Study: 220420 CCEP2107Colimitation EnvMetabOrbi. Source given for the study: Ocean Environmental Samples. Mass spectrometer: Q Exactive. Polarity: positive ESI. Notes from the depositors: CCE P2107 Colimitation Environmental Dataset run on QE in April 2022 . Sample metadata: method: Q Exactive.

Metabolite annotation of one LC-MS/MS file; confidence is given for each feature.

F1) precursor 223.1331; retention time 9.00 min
79.054	96	C6H7+
81.070	116	C6H9+
93.070	100	C7H9+
101.023	171	C4H5O3+
107.086	377	C8H11+
111.044	102	C6H7O2+
117.070	90	C9H9+
121.065	99	C8H9O+
121.101	156	C9H13+
123.117	95	C9H15+
131.086	155	C10H11+ (loss of C3H8O3)
145.101	217	C11H13+ (loss of C2H6O3)
149.024	134
149.096	98	C10H13O+ (loss of C3H6O2)
153.055	87	C8H9O3+ (loss of C5H10)
159.117	91	C12H15+ (loss of CH2O2 + H2O)
163.076	130	C10H11O2+ (loss of C3H8O)
163.112	145	C11H15O+ (loss of C2H4O2)
177.128	114	C12H17O+ (loss of CH2O2)
195.115	90
205.122	262	C13H17O2+ (loss of H2O)
223.133	999	precursor
Interpretation: The ion is C13H19O3+. (p = 0.99)

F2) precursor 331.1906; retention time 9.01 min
81.070	339	C6H9+
91.054	240	C7H7+
93.070	321	C7H9+
95.086	256	C7H11+
105.070	256	C8H9+
107.086	302	C8H11+
119.086	366	C9H11+
131.086	334	C10H11+
133.101	257	C10H13+
143.086	230	C11H11+
145.101	271	C11H13+
147.117	226	C11H15+
149.096	225	C10H13O+
157.101	282	C12H13+
169.101	255	C13H13+
171.117	404	C13H15+
183.117	332	C14H15+
197.133	236	C15H17+
271.170	332	C18H23O2+ (loss of C2H4O2)
285.185	273	C19H25O2+ (loss of CH2O2)
313.180	463	C20H25O3+ (loss of H2O)
331.190	999	precursor
Interpretation: The ion is C20H27O4+. (p = 1.00)

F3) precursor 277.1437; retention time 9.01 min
93.070	333	C7H9+
119.086	346	C9H11+
121.101	790	C9H13+
135.117	313	C10H15+
145.101	712	C11H13+
149.096	378	C10H13O+
157.101	312	C12H13+
161.096	321	C11H13O+
163.112	712	C11H15O+
191.107	744	C12H15O2+ (loss of C4H6O2)
195.138	515	C12H19O2+ (loss of C4H2O2)
203.107	693	C13H15O2+ (loss of C3H6O2)
209.117	671	C12H17O3+ (loss of C4H4O)
217.123	444	C14H17O2+ (loss of C2H4O2)
217.159	376
219.102	487	C13H15O3+ (loss of C3H6O)
223.133	379	C13H19O3+ (loss of C3H2O)
231.138	337	C15H19O2+ (loss of CH2O2)
245.154	317
259.133	322	C16H19O3+ (loss of H2O)
259.170	570
277.144	999	precursor
Interpretation: The ion is C16H21O4+. (p = 0.98)

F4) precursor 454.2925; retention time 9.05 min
81.070	66	C6H9+
83.086	100	C6H11+
86.097	162	C5H12N+
93.070	59	C7H9+
95.086	142	C7H11+
104.107	883	C5H14NO+
107.086	77	C8H11+
109.101	128	C8H13+
119.086	61	C9H11+
121.102	58	C9H13+
125.000	61	C2H6O4P+
133.101	66	C10H13+
135.081	59	C9H11O+
149.096	58	C10H13O+
157.101	54	C12H13+
183.175	97	C12H23O+
184.074	999	C5H15NO4P+
257.212	452	C15H29O3+
275.223	54	C15H31O4+
405.191	54
436.283	106	C21H43NO6P+ (loss of H2O)
454.294	233	precursor
Interpretation: [M+H]+ of LPC 13:0, C21H44NO7P (rule-based lipid annotation).

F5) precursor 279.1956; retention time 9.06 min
107.086	42	C8H11+
119.086	46	C9H11+
121.101	50	C9H13+
131.086	52	C10H11+
133.101	33	C10H13+
135.081	32
145.101	243	C11H13+
149.096	32	C10H13O+
159.117	212	C12H15+
163.112	63	C11H15O+
173.133	47	C13H17+
191.107	155	C12H15O2+ (loss of C5H12O)
201.128	45
201.164	233	C15H21+ (loss of C2H6O3)
205.123	96	C13H17O2+ (loss of C4H10O)
205.159	156	C14H21O+ (loss of C3H6O2)
219.138	60	C14H19O2+ (loss of C3H8O)
219.174	72	C15H23O+ (loss of C2H4O2)
247.134	40
247.169	999	C16H23O2+ (loss of CH4O)
261.149	88
279.196	130	precursor
Interpretation: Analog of Methyl jasmonate (CCC=CCC1C(=O)CCC1CC(=O)OC); mass difference +54.0470, +C4H6. 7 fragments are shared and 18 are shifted. Ion C17H27O3+, neutral C17H26O3. Treat the relationship as a lead only.
